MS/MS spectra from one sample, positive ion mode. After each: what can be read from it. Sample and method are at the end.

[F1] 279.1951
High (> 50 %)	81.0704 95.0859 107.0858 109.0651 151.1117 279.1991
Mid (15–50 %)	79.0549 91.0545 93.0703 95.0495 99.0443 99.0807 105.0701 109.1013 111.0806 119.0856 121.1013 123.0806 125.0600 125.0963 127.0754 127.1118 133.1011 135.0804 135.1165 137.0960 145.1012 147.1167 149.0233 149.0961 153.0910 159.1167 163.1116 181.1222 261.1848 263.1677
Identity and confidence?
No confident match or formula. RT 4.4 min.

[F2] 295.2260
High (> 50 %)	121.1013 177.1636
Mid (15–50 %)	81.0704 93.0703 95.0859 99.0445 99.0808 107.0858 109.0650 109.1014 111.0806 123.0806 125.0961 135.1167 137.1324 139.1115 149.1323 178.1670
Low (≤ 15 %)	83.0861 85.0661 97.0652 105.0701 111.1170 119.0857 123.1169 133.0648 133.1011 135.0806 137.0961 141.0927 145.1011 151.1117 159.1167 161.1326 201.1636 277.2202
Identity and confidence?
Likely formula C18H30O3 ([M+H]+, ion C18H31O3+). Confidence 0.94. RT 4.5 min.
Peaks:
  m/z 201.1636 C15H21+ loss of C3H10O3
  m/z 177.1636 C13H21+ loss of C5H10O3
  m/z 161.1326 C12H17+ loss of C6H14O3
  m/z 159.1167 C12H15+ loss of C6H16O3
  m/z 151.1117 C10H15O+ loss of C8H16O2
  m/z 149.1323 C11H17+ loss of C7H14O3
  m/z 145.1011 C11H13+ loss of C7H18O3
  m/z 139.1115 C9H15O+ loss of C9H16O2
  m/z 137.1324 C10H17+ loss of C8H14O3
  m/z 137.0961 C9H13O+ loss of C9H18O2
  m/z 135.1167 C10H15+ loss of C8H16O3
  m/z 133.0648 C9H9O+ loss of C9H22O2
  m/z 123.1169 C9H15+ loss of C9H16O3
  m/z 119.0857 C9H11+ loss of C9H20O3
  m/z 111.1170 C8H15+ loss of C10H16O3
  m/z 111.0806 C7H11O+ loss of C11H20O2
  m/z 109.1014 C8H13+ loss of C10H18O3
  m/z 109.0650 C7H9O+ loss of C11H22O2
  m/z 107.0858 C8H11+ loss of C10H20O3
  m/z 105.0701 C8H9+ loss of C10H22O3
  m/z 99.0808 C6H11O+ loss of C12H20O2
  m/z 99.0445 C5H7O2+ loss of C13H24O
  m/z 97.0652 C6H9O+ loss of C12H22O2
  m/z 95.0859 C7H11+
  m/z 93.0703 C7H9+
  m/z 83.0861 C6H11+
  m/z 81.0704 C6H9+

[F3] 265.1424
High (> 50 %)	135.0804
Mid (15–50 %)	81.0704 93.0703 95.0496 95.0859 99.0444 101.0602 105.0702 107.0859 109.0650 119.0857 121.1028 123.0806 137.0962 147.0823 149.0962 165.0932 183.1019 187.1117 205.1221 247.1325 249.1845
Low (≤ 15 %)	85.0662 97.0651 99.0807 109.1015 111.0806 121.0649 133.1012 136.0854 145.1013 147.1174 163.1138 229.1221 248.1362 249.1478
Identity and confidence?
Composition C15H21O4+; not identified further. Confidence 1.00. RT 4.5 min.
Peaks:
  m/z 247.1325 C15H19O3+ loss of H2O
  m/z 229.1221 C15H17O2+ loss of 2 H2O
  m/z 205.1221 C13H17O2+ loss of C2H4O2
  m/z 187.1117 C13H15O+ loss of C2H6O3
  m/z 183.1019 C10H15O3+ loss of C5H6O
  m/z 147.1174 C11H15+ loss of C4H6O4
  m/z 145.1013 C11H13+ loss of C4H8O4
  m/z 137.0962 C9H13O+ loss of C6H8O3
  m/z 121.0649 C8H9O+ loss of C7H12O3
  m/z 119.0857 C9H11+ loss of C6H10O4
  m/z 111.0806 C7H11O+ loss of C8H10O3
  m/z 109.1015 C8H13+ loss of C7H8O4
  m/z 109.0650 C7H9O+ loss of C8H12O3
  m/z 107.0859 C8H11+ loss of C7H10O4
  m/z 105.0702 C8H9+ loss of C7H12O4
  m/z 101.0602 C5H9O2+ loss of C10H12O2
  m/z 99.0807 C6H11O+ loss of C9H10O3
  m/z 99.0444 C5H7O2+ loss of C10H14O2
  m/z 97.0651 C6H9O+ loss of C9H12O3
  m/z 95.0859 C7H11+ loss of C8H10O4
  m/z 95.0496 C6H7O+ loss of C9H14O3
  m/z 93.0703 C7H9+ loss of C8H12O4
  m/z 81.0704 C6H9+ loss of C9H12O4

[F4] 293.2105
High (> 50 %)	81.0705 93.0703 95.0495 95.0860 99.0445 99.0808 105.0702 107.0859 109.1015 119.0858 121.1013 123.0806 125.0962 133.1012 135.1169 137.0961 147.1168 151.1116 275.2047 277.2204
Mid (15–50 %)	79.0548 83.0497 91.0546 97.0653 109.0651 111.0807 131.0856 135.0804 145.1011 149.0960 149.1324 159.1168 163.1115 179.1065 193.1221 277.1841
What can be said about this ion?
Not annotated. RT 4.8 min.

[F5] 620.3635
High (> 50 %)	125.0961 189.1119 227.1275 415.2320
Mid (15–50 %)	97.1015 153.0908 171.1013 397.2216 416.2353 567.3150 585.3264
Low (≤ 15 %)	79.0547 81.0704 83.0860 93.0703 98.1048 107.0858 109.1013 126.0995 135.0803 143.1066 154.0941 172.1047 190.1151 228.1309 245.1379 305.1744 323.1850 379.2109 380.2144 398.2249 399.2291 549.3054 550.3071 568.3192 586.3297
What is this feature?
Tentative composition C30H54NO12+. RT 4.9 min.
Peaks:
  m/z 585.3264 C30H49O11+ loss of H2O + NH3
  m/z 567.3150 C30H47O10+ loss of 2 H2O + NH3
  m/z 549.3054 C30H45O9+ loss of H9NO3
  m/z 415.2320 C21H35O8+
  m/z 397.2216 C21H33O7+
  m/z 245.1379 C12H21O5+
  m/z 227.1275 C12H19O4+
  m/z 189.1119 C9H17O4+
  m/z 171.1013 C9H15O3+
  m/z 107.0858 C8H11+
  m/z 97.1015 C7H13+
  m/z 83.0860 C6H11+

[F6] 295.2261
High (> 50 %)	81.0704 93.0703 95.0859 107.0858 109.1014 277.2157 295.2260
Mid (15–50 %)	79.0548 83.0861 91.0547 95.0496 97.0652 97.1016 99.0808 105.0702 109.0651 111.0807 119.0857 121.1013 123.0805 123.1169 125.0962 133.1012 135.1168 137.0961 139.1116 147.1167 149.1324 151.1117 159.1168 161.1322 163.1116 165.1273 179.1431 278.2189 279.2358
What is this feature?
Composition C18H31O3+; not identified further. Confidence 1.00. RT 5.0 min.
Peaks:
  m/z 295.2260 C18H31O3+ (precursor)
  m/z 277.2157 C18H29O2+ loss of H2O
  m/z 179.1431 C12H19O+ loss of C6H12O2
  m/z 165.1273 C11H17O+ loss of C7H14O2
  m/z 163.1116 C11H15O+ loss of C7H16O2
  m/z 161.1322 C12H17+ loss of C6H14O3
  m/z 159.1168 C12H15+ loss of C6H16O3
  m/z 151.1117 C10H15O+ loss of C8H16O2
  m/z 149.1324 C11H17+ loss of C7H14O3
  m/z 147.1167 C11H15+ loss of C7H16O3
  m/z 139.1116 C9H15O+ loss of C9H16O2
  m/z 137.0961 C9H13O+ loss of C9H18O2
  m/z 135.1168 C10H15+ loss of C8H16O3
  m/z 123.1169 C9H15+ loss of C9H16O3
  m/z 119.0857 C9H11+ loss of C9H20O3
  m/z 111.0807 C7H11O+ loss of C11H20O2
  m/z 109.1014 C8H13+ loss of C10H18O3
  m/z 109.0651 C7H9O+ loss of C11H22O2
  m/z 107.0858 C8H11+ loss of C10H20O3
  m/z 105.0702 C8H9+ loss of C10H22O3
  m/z 99.0808 C6H11O+ loss of C12H20O2
  m/z 97.1016 C7H13+ loss of C11H18O3
  m/z 97.0652 C6H9O+ loss of C12H22O2
  m/z 95.0859 C7H11+
  m/z 95.0496 C6H7O+
  m/z 93.0703 C7H9+
  m/z 91.0547 C7H7+
  m/z 83.0861 C6H11+
  m/z 81.0704 C6H9+
  m/z 79.0548 C6H7+

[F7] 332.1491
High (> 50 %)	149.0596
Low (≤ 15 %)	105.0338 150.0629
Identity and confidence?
Diethylene glycol dibenzoate, O=C(OCCOCCOC(=O)c1ccccc1)c1ccccc1; C18H18O5, [M+NH4]+. No standard was run. Likely class: Benzene and substituted derivatives. Confidence 0.97. RT 5.1 min.
Peaks:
  m/z 149.0596 C9H9O2+ (*CCOC(=O)c1ccccc1)
  m/z 105.0338 C7H5O+ benzoyl
Possible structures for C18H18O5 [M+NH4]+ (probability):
  Diethylene glycol dibenzoate, O=C(OCCOCCOC(=O)c1ccccc1)c1ccccc1 97%
  something else 3%

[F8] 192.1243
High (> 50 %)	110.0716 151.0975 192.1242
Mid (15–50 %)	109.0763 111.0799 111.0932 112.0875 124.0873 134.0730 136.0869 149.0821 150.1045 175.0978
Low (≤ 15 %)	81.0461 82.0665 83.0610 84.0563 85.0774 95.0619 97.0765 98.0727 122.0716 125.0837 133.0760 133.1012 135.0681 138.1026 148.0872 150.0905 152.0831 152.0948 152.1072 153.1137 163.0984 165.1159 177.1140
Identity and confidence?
Composition C9H14N5+; not identified further. Confidence 0.96. RT 6.0 min.
Peaks:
  m/z 192.1242 C9H14N5+ (precursor)
  m/z 175.0978 C9H11N4+ loss of NH3
  m/z 163.0984 C8H11N4+ loss of CH3N
  m/z 153.1137 C7H13N4+ loss of C2HN
  m/z 151.0975 C7H11N4+ loss of C2H3N
  m/z 150.0905 C7H10N4+•
  m/z 149.0821 C7H9N4+ loss of C2H5N
  m/z 148.0872 C8H10N3+ loss of CH4N2
  m/z 138.1026 C7H12N3+ loss of C2H2N2
  m/z 136.0869 C7H10N3+ loss of C2H4N2
  m/z 133.0760 C8H9N2+ loss of CH5N3
  m/z 124.0873 C6H10N3+ loss of C3H4N2
  m/z 122.0716 C6H8N3+ loss of C3H6N2
  m/z 112.0875 C5H10N3+ loss of C4H4N2
  m/z 110.0716 C5H8N3+ loss of C4H6N2
  m/z 109.0763 C6H9N2+ loss of C3H5N3
  m/z 97.0765 C5H9N2+ loss of C4H5N3
  m/z 84.0563 C3H6N3+ loss of C6H8N2
  m/z 83.0610 C4H7N2+ loss of C5H7N3

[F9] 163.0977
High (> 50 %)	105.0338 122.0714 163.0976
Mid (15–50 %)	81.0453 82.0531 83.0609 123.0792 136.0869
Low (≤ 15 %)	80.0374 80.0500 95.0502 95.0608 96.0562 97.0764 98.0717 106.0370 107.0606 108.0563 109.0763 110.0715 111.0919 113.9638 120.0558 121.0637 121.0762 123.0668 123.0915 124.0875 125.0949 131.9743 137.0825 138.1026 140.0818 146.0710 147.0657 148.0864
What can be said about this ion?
Composition C8H11N4+; not identified further. Confidence 1.00. RT 6.0 min.
Peaks:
  m/z 163.0976 C8H11N4+ (precursor)
  m/z 146.0710 C8H8N3+ loss of NH3
  m/z 136.0869 C7H10N3+ loss of HCN
  m/z 124.0875 C6H10N3+ loss of C2HN
  m/z 122.0714 C6H8N3+ loss of C2H3N
  m/z 121.0762 C7H9N2+ loss of CH2N2
  m/z 120.0558 C6H6N3+ loss of C2H5N
  m/z 110.0715 C5H8N3+ loss of C3H3N
  m/z 109.0763 C6H9N2+ loss of C2H2N2
  m/z 107.0606 C6H7N2+ loss of C2H4N2
  m/z 98.0717 C4H8N3+ loss of C4H3N
  m/z 97.0764 C5H9N2+ loss of C3H2N2
  m/z 95.0608 C5H7N2+ loss of C3H4N2
  m/z 83.0609 C4H7N2+ loss of C4H4N2
  m/z 81.0453 C4H5N2+ loss of C4H6N2

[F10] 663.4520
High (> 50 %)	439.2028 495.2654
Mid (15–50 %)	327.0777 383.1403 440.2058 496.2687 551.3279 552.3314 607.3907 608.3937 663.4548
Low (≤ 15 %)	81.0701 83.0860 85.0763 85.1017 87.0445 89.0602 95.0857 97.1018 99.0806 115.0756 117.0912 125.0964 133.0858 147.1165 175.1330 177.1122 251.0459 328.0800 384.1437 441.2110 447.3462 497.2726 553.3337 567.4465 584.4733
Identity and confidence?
Tris(2,4-di-tert-butylphenyl)phosphate, C42H63O4P, [M+H]+, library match (level 2). SMILES CC(C)(C)c1ccc(OP(=O)(Oc2ccc(C(C)(C)C)cc2C(C)(C)C)Oc2ccc(C(C)(C)C)cc2C(C)(C)C)c(C(C)(C)C)c1. Class: Organic acids and derivatives / Organic phosphoric acids and derivatives. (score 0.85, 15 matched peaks). RT 6.1 min.
Peaks:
  m/z 663.4548 C42H64O4P+ (precursor)
  m/z 607.3907 C38H56O4P+ loss of C4H8
  m/z 551.3279 C34H48O4P+ loss of C8H16
  m/z 495.2654 C30H40O4P+ loss of C12H24
  m/z 439.2028 C26H32O4P+
  m/z 383.1403 C22H24O4P+
  m/z 327.0777 C18H16O4P+

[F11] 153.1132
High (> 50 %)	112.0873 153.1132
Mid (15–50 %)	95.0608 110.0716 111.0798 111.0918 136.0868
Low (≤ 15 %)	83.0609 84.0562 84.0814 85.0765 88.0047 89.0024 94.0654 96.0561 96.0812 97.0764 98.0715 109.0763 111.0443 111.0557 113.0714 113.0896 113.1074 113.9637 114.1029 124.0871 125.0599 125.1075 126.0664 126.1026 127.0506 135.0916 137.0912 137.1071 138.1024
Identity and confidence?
Composition C7H13N4+; not identified further. Confidence 1.00. RT 6.3 min.
Peaks:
  m/z 153.1132 C7H13N4+ (precursor)
  m/z 136.0868 C7H10N3+ loss of NH3
  m/z 114.1029 C5H12N3+ loss of C2HN
  m/z 112.0873 C5H10N3+ loss of C2H3N
  m/z 111.0918 C6H11N2+ loss of CH2N2
  m/z 110.0716 C5H8N3+ loss of C2H5N
  m/z 109.0763 C6H9N2+ loss of CH4N2
  m/z 97.0764 C5H9N2+ loss of C2H4N2
  m/z 95.0608 C5H7N2+ loss of C2H6N2
  m/z 85.0765 C4H9N2+ loss of C3H4N2
  m/z 83.0609 C4H7N2+ loss of C3H6N2

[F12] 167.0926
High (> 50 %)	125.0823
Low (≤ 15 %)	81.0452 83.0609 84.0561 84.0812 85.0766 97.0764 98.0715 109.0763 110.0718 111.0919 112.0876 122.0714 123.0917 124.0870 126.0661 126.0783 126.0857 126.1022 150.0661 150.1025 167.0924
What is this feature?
Likely formula C7H10N4O ([M+H]+, ion C7H11N4O+). Likely class: Organonitrogen compounds. Confidence 0.95. RT 6.3 min.
Peaks:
  m/z 167.0924 C7H11N4O+ (precursor)
  m/z 125.0823 C5H9N4+ loss of C2H2O
  m/z 124.0870 C6H10N3+ loss of HNCO
  m/z 109.0763 C6H9N2+ loss of CH2N2O
Possible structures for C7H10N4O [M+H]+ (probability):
  CC(=O)Nc1nc(C)nc(C)n1 (in silico) 6%
  CC(=O)Nc1nnc(C)c(C)n1 (in silico) 5%
  N-[6-(methylamino)pyrimidin-4-yl]acetamide, CNc1cc(NC(C)=O)ncn1 4%
  something else 85%

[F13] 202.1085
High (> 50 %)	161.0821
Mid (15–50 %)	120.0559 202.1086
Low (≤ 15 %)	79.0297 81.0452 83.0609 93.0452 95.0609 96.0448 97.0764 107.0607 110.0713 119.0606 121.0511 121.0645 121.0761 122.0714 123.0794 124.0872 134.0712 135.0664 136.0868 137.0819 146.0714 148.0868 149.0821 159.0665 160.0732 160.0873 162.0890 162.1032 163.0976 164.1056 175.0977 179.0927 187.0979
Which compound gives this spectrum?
Composition C10H12N5+; not identified further. Confidence 0.99. RT 6.4 min.
Peaks:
  m/z 202.1086 C10H12N5+ (precursor)
  m/z 175.0977 C9H11N4+ loss of HCN
  m/z 163.0976 C8H11N4+ loss of C2HN
  m/z 161.0821 C8H9N4+ loss of C2H3N
  m/z 136.0868 C7H10N3+ loss of C3H2N2
  m/z 134.0712 C7H8N3+ loss of C3H4N2
  m/z 122.0714 C6H8N3+ loss of C4H4N2
  m/z 120.0559 C6H6N3+ loss of C4H6N2
  m/z 95.0609 C5H7N2+ loss of C5H5N3
  m/z 93.0452 C5H5N2+ loss of C5H7N3
  m/z 79.0297 C4H3N2+ loss of C6H9N3

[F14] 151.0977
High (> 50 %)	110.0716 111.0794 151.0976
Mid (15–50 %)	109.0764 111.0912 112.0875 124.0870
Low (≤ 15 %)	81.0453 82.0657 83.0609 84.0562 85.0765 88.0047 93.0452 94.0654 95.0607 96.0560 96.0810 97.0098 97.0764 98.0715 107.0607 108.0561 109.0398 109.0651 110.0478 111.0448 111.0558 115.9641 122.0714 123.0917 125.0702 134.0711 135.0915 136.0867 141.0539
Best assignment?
Composition C7H11N4+; not identified further. Confidence 0.99. RT 6.5 min.
Peaks:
  m/z 151.0976 C7H11N4+ (precursor)
  m/z 134.0711 C7H8N3+ loss of NH3
  m/z 124.0870 C6H10N3+ loss of HCN
  m/z 122.0714 C6H8N3+ loss of CH3N
  m/z 112.0875 C5H10N3+ loss of C2HN
  m/z 111.0912 C6H11N2+ loss of CN2
  m/z 110.0716 C5H8N3+ loss of C2H3N
  m/z 109.0764 C6H9N2+ loss of CH2N2
  m/z 107.0607 C6H7N2+ loss of CH4N2
  m/z 97.0764 C5H9N2+ loss of C2H2N2
  m/z 95.0607 C5H7N2+ loss of C2H4N2
  m/z 93.0452 C5H5N2+ loss of C2H6N2
  m/z 85.0765 C4H9N2+ loss of C3H2N2
  m/z 84.0562 C3H6N3+ loss of C4H5N
  m/z 83.0609 C4H7N2+ loss of C3H4N2
  m/z 82.0657 C5H8N+ loss of C2H3N3

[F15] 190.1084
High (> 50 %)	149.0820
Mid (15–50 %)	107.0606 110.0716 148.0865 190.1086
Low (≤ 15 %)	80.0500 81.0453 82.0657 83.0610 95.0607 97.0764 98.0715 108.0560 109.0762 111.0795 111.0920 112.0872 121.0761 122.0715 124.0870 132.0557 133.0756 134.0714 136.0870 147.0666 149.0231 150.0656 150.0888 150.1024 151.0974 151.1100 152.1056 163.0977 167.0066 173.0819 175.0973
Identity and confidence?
Composition C9H12N5+; not identified further. Confidence 0.97. RT 6.5 min.
Peaks:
  m/z 190.1086 C9H12N5+ (precursor)
  m/z 173.0819 C9H9N4+ loss of NH3
  m/z 163.0977 C8H11N4+ loss of HCN
  m/z 151.0974 C7H11N4+ loss of C2HN
  m/z 150.1024 C8H12N3+ loss of CN2
  m/z 149.0820 C7H9N4+ loss of C2H3N
  m/z 148.0865 C8H10N3+ loss of CH2N2
  m/z 134.0714 C7H8N3+ loss of C2H4N2
  m/z 132.0557 C7H6N3+ loss of C2H6N2
  m/z 124.0870 C6H10N3+ loss of C3H2N2
  m/z 122.0715 C6H8N3+ loss of C3H4N2
  m/z 110.0716 C5H8N3+ loss of C4H4N2
  m/z 109.0762 C6H9N2+ loss of C3H3N3
  m/z 108.0560 C5H6N3+ loss of C4H6N2
  m/z 107.0606 C6H7N2+ loss of C3H5N3
  m/z 95.0607 C5H7N2+ loss of C4H5N3
  m/z 81.0453 C4H5N2+ loss of C5H7N3
  m/z 80.0500 C5H6N+ loss of C4H6N4

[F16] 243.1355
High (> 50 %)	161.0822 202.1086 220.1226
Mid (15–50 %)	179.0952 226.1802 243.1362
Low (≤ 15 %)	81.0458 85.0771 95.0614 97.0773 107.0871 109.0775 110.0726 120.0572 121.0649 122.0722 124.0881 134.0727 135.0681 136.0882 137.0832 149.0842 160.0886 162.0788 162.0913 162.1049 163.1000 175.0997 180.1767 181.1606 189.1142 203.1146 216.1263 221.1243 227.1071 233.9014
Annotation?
Composition C12H15N6+; not identified further. Another ion of the same compound would help confirm this. Confidence 0.96. RT 6.6 min.
Peaks:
  m/z 243.1362 C12H15N6+ (precursor)
  m/z 202.1086 C10H12N5+ loss of C2H3N
  m/z 189.1142 C10H13N4+ loss of C2H2N2
  m/z 161.0822 C8H9N4+ loss of C4H6N2
  m/z 122.0722 C6H8N3+ loss of C6H7N3
  m/z 95.0614 C5H7N2+ loss of C7H8N4

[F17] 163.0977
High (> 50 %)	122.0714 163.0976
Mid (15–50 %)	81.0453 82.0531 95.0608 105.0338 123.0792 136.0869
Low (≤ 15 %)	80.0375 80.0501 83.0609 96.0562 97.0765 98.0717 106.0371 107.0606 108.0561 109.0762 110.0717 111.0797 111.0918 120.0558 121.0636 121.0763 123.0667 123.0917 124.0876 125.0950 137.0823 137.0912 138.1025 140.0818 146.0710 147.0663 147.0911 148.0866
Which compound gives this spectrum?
Composition C8H11N4+; not identified further. Confidence 1.00. RT 6.6 min.
Peaks:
  m/z 163.0976 C8H11N4+ (precursor)
  m/z 146.0710 C8H8N3+ loss of NH3
  m/z 136.0869 C7H10N3+ loss of HCN
  m/z 124.0876 C6H10N3+ loss of C2HN
  m/z 122.0714 C6H8N3+ loss of C2H3N
  m/z 121.0763 C7H9N2+ loss of CH2N2
  m/z 120.0558 C6H6N3+ loss of C2H5N
  m/z 107.0606 C6H7N2+ loss of C2H4N2
  m/z 98.0717 C4H8N3+ loss of C4H3N
  m/z 97.0765 C5H9N2+ loss of C3H2N2
  m/z 95.0608 C5H7N2+ loss of C3H4N2
  m/z 83.0609 C4H7N2+ loss of C4H4N2
  m/z 81.0453 C4H5N2+ loss of C4H6N2

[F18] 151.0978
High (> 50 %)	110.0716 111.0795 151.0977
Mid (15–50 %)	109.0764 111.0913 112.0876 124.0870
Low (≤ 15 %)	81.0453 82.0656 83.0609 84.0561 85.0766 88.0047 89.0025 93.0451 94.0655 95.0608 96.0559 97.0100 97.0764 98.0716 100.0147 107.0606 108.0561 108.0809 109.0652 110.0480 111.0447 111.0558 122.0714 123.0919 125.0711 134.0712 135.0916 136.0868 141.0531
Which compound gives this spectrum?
Composition C7H11N4+; not identified further. Confidence 0.99. RT 6.9 min.
Peaks:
  m/z 151.0977 C7H11N4+ (precursor)
  m/z 134.0712 C7H8N3+ loss of NH3
  m/z 124.0870 C6H10N3+ loss of HCN
  m/z 122.0714 C6H8N3+ loss of CH3N
  m/z 112.0876 C5H10N3+ loss of C2HN
  m/z 111.0913 C6H11N2+ loss of CN2
  m/z 110.0716 C5H8N3+ loss of C2H3N
  m/z 109.0764 C6H9N2+ loss of CH2N2
  m/z 107.0606 C6H7N2+ loss of CH4N2
  m/z 97.0764 C5H9N2+ loss of C2H2N2
  m/z 95.0608 C5H7N2+ loss of C2H4N2
  m/z 93.0451 C5H5N2+ loss of C2H6N2
  m/z 85.0766 C4H9N2+ loss of C3H2N2
  m/z 84.0561 C3H6N3+ loss of C4H5N
  m/z 83.0609 C4H7N2+ loss of C3H4N2
  m/z 82.0656 C5H8N+ loss of C2H3N3
  m/z 81.0453 C4H5N2+ loss of C3H6N2

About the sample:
Study organism: Bike
Instrument: Q Exactive
Preparation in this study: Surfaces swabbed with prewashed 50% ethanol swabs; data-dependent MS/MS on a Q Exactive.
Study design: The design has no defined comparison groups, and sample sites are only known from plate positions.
Material: swab of bike, helmet or lock surface
Setting: bike and helmet surfaces
Extract: 50% ethanol swab
Dataset: Wide MS Course Human Habitat Group 1
